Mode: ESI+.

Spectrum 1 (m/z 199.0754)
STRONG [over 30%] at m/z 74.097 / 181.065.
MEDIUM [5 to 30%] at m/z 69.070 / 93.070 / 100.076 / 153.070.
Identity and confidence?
C13H11O2+; most likely C13H10O2 as [M+H]+. No structure assigned. Estimated probability 0.99. Elutes at 7.4 min.
Ranked candidates for C13H10O2 [M+H]+: Xanthydrol, OC1c2ccccc2Oc2ccccc21 5% | 4-phenylbenzoic-acid, O=C(O)c1ccc(-c2ccccc2)cc1 4% | 2-phenylbenzoic acid, O=C(O)c1ccccc1-c1ccccc1 3% | none of these 88%
Assigned peaks: 181.065 C13H9O+ (loss of H2O) | 153.070 C12H9+ (loss of CH2O2)

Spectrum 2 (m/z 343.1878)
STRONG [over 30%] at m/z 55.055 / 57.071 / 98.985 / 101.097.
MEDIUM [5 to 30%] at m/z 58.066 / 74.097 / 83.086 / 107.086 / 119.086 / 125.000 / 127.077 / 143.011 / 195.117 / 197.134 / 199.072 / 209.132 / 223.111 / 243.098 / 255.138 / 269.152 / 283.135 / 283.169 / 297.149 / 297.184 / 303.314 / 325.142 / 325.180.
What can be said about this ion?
C14H32O7P+; most likely C14H31O7P as [M+H]+. No structure assigned. Likely class: Organic phosphoric acids and derivatives. Estimated probability 0.98. Elutes at 7.4 min.
Ranked candidates for C14H31O7P [M+H]+: bis(2-butoxyethyl) 2-hydroxyethyl phosphate, CCCCOCCOP(=O)(OCCO)OCCOCCCC 24% | CCCCOCCOCCOP(=O)(O)OCCOCCCC (in silico) 5% | none of these 71%
Assigned peaks: 297.184 C13H30O5P+ (loss of CH2O2) | 283.169 C12H28O5P+ (loss of C2H4O2) | 269.152 C11H26O5P+ (loss of C3H6O2) | 223.111 C9H20O4P+ (loss of C5H12O3) | 143.011 C2H8O5P+ | 127.077 C7H11O2+ | 125.000 C2H6O4P+ | 119.086 C9H11+ | 107.086 C8H11+ | 101.097 C6H13O+ | 98.985 H4O4P+ | 83.086 C6H11+ | 57.071 C4H9+ | 55.055 C4H7+

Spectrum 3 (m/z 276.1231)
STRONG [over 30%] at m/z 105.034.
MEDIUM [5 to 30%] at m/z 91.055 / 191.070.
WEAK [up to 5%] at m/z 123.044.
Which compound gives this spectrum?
Composition C15H18NO4+; not identified further. Estimated probability 0.99. Elutes at 7.7 min.
Assigned peaks: 191.070 C11H11O3+ (loss of C4H7NO) | 123.044 C7H7O2+ (loss of C8H11NO2) | 105.034 C7H5O+ (loss of C8H13NO3) | 91.055 C7H7+ (loss of C8H11NO4)

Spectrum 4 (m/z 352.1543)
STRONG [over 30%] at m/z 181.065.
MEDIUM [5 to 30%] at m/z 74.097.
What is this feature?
Composition C21H22NO4+; not identified further. Likely class: Benzopyrans. Estimated probability 0.97. Elutes at 8.0 min.
Assigned peaks: 181.065 C13H9O+ (loss of C8H13NO3) | 74.097 C4H12N+

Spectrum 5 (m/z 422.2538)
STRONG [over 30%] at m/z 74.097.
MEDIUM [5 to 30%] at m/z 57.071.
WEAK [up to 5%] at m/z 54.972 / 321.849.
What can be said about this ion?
Composition C23H36NO6+; not identified further. Estimated probability 0.93. Elutes at 8.1 min.
Assigned peaks: 74.097 C4H12N+ | 57.071 C4H9+

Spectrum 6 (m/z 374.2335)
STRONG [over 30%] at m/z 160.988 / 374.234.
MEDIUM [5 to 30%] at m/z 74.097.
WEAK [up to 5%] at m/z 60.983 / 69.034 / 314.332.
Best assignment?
Composition C17H37NNaO4S+; not identified further. This ion alone may not settle the call. Estimated probability 0.97. Elutes at 8.1 min.
Assigned peaks: 374.234 precursor | 160.988 C3H6NaO4S+ | 74.097 C4H12N+ | 69.034 C4H5O+

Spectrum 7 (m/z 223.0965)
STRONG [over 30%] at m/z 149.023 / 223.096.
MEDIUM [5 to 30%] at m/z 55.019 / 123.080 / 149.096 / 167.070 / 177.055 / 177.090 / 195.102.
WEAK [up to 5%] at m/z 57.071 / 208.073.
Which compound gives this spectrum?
C12H15O4+; most likely C12H14O4 as [M+H]+. No structure assigned. Estimated probability 0.77. Elutes at 8.2 min.
Assigned peaks: 223.096 precursor | 195.102 C11H15O3+ (loss of CO) | 177.055 C10H9O3+ (loss of C2H6O) | 167.070 C9H11O3+ (loss of C3H4O) | 149.096 C10H13O+ (loss of C2H2O3) | 149.023 C8H5O3+ (loss of C4H10O) | 123.080 C8H11O+ (loss of C4H4O3) | 57.071 C4H9+ (loss of C8H6O4) | 55.019 C3H3O+ (loss of C9H12O3)

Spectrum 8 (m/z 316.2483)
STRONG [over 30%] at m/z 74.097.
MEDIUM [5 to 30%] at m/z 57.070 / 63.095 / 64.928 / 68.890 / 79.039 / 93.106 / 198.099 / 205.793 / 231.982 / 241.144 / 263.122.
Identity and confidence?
Composition C17H34NO4+; not identified further. Estimated probability 0.90. Elutes at 8.3 min.
Assigned peaks: 79.039 C2H7O3+ | 74.097 C4H12N+ | 57.070 C4H9+

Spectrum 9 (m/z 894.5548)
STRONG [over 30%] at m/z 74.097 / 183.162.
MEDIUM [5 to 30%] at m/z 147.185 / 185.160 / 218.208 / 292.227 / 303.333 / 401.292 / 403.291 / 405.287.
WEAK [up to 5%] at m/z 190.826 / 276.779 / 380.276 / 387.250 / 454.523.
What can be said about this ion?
Not annotated. Elutes at 8.3 min.

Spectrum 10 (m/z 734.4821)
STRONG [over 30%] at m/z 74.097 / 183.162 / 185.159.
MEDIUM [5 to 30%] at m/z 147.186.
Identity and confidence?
Not annotated. Elutes at 8.4 min.

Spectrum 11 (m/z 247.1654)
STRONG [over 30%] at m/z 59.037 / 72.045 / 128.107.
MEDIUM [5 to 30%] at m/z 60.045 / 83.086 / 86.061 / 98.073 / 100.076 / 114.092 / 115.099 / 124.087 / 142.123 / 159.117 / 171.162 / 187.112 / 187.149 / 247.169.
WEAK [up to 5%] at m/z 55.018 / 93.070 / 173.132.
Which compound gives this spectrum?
C11H23N2O4+; most likely C11H22N2O4 as [M+H]+. No structure assigned. Estimated probability 0.97. Elutes at 8.5 min.
Ranked candidates for C11H22N2O4 [M+H]+: NC(=O)CCCCCCCCCCO[N+](=O)[O-] (in silico) 10% | none of these 90%
Assigned peaks: 247.169 precursor | 142.123 C8H16NO+ (loss of C3H7NO3) | 128.107 C7H14NO+ (loss of C4H9NO3) | 114.092 C6H12NO+ (loss of C5H11NO3) | 100.076 C5H10NO+ (loss of C6H13NO3) | 93.070 C7H9+ (loss of C4H14N2O4) | 86.061 C4H8NO+ (loss of C7H15NO3) | 83.086 C6H11+ (loss of C5H12N2O4) | 72.045 C3H6NO+ (loss of C8H17NO3) | 60.045 C2H6NO+ (loss of C9H17NO3) | 55.018 C3H3O+ (loss of C8H20N2O3)

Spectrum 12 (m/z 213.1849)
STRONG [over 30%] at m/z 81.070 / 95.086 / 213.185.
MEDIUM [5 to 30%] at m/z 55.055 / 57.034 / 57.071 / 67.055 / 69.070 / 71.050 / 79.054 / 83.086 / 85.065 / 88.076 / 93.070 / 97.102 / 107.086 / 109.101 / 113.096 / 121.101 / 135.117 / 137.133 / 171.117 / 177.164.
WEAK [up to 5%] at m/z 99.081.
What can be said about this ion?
C13H25O2+; most likely C13H24O2 as [M+H]+. No structure assigned. Estimated probability 0.91. Elutes at 9.0 min.
Assigned peaks: 213.185 precursor | 177.164 C13H21+ (loss of 2 H2O) | 137.133 C10H17+ (loss of C3H8O2) | 135.117 C10H15+ (loss of C3H10O2) | 113.096 C7H13O+ (loss of C6H12O) | 109.101 C8H13+ (loss of C5H12O2) | 107.086 C8H11+ (loss of C5H14O2) | 99.081 C6H11O+ (loss of C7H14O) | 97.102 C7H13+ (loss of C6H12O2) | 95.086 C7H11+ (loss of C6H14O2) | 93.070 C7H9+ (loss of C6H16O2) | 85.065 C5H9O+ (loss of C8H16O) | 83.086 C6H11+ (loss of C7H14O2) | 81.070 C6H9+ (loss of C7H16O2) | 79.054 C6H7+ (loss of C7H18O2) | 71.050 C4H7O+ (loss of C9H18O) | 69.070 C5H9+ (loss of C8H16O2) | 67.055 C5H7+ (loss of C8H18O2) | 57.071 C4H9+ (loss of C9H16O2) | 57.034 C3H5O+ (loss of C10H20O) | 55.055 C4H7+ (loss of C9H18O2)

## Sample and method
Source given for the study: environmental samples
Instrument: Q Exactive
Setting: CTD cast seawater
Method: LC-MS/MS positive mode, Q Exactive
Material: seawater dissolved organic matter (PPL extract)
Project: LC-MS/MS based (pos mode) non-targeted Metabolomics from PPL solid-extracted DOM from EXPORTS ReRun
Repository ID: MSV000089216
